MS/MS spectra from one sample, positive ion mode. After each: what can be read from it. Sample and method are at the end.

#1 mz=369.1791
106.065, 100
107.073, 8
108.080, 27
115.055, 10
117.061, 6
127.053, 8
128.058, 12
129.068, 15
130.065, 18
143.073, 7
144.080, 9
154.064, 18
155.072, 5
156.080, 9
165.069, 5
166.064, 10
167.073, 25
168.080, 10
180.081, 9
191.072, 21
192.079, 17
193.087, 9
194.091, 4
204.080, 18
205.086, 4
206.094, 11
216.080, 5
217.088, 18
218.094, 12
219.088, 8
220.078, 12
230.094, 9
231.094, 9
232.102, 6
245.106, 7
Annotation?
[M+H]+ of Burnamine (C21H24N2O4); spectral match. CC=C1CN2C3CC45c6ccccc6NC4(O3)C2CC1C5(CO)C(=O)OC. Class: Alkaloids and derivatives > Corynanthean-type alkaloids.
Fragment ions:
206.094 = C15H12N+
204.080 = C15H10N+
193.087 = C11H13O3+
192.079 = C14H10N+
180.081 = C13H10N+
168.080 = C12H10N+
166.064 = C12H8N+
165.069 = C13H9+
156.080 = C11H10N+
154.064 = C11H8N+
144.080 = C10H10N+
130.065 = C9H8N+
129.068 = C10H9+
127.053 = C10H7+
115.055 = C9H7+
108.080 = C7H10N+
106.065 = C7H8N+

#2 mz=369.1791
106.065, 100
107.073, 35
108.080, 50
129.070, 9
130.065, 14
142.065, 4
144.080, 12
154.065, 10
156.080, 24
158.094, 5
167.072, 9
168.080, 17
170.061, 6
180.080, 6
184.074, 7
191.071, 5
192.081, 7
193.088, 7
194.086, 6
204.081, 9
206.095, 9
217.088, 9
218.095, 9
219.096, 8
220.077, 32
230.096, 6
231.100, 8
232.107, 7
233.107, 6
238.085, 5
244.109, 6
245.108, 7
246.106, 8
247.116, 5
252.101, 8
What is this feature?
Putatively Burnamine (C21H24N2O4, [M+H]+): CC=C1CN2C3CC45c6ccccc6NC4(O3)C2CC1C5(CO)C(=O)OC.
Fragment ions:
252.101 = C16H14NO2+
238.085 = C15H12NO2+
233.107 = C16H13N2+
231.100 = C14H15O3+
220.077 = C15H10NO+
218.095 = C16H12N+
206.095 = C15H12N+
204.081 = C15H10N+
192.081 = C14H10N+
191.071 = C11H11O3+
184.074 = C12H10NO+
180.080 = C13H10N+
170.061 = C11H8NO+
168.080 = C12H10N+
156.080 = C11H10N+
154.065 = C11H8N+
144.080 = C10H10N+
142.065 = C10H8N+
130.065 = C9H8N+
129.070 = C10H9+
108.080 = C7H10N+
106.065 = C7H8N+

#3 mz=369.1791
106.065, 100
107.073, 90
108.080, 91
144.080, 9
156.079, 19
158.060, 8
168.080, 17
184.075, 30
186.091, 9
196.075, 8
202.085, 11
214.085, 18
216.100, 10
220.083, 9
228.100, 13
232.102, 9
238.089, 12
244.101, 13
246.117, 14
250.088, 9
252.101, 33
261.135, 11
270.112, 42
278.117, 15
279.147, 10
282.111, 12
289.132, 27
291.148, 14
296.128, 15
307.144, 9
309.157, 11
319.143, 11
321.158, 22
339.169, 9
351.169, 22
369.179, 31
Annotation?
Putatively Burnamine (C21H24N2O4, [M+H]+): CC=C1CN2C3CC45c6ccccc6NC4(O3)C2CC1C5(CO)C(=O)OC. Belongs to Corynanthean-type alkaloids.
Fragment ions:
369.179 = C21H25N2O4+ precursor
351.169 = C21H23N2O3+
339.169 = C20H23N2O3+
321.158 = C20H21N2O2+
319.143 = C20H19N2O2+
309.157 = C19H21N2O2+ from *C1(CO)C2CC3N(CC2=CC)C2CC14c1ccccc1NC34O2
307.144 = C19H19N2O2+
296.128 = C18H18NO3+
291.148 = C19H19N2O+
289.132 = C19H17N2O+
282.111 = C17H16NO3+
278.117 = C18H16NO2+
270.112 = C16H16NO3+
252.101 = C16H14NO2+
250.088 = C16H12NO2+
228.100 = C14H14NO2+
216.100 = C13H14NO2+
214.085 = C13H12NO2+
202.085 = C12H12NO2+
196.075 = C13H10NO+
186.091 = C12H12NO+
184.075 = C12H10NO+
168.080 = C12H10N+
158.060 = C10H8NO+
156.079 = C11H10N+
144.080 = C10H10N+
108.080 = C7H10N+
106.065 = C7H8N+

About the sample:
Sample metadata: material: standard: Burnamine; method: Agilent 6530 ESI-Q-TOF positive mode, C18, MS/MS 30/50/70 eV; run type: standard; extract: methanol
Study: MetaboLights MTBLS142 - GNPS Collected tandem mass spectrometry data on monoterpene indole alkaloids from natural product chemistry research
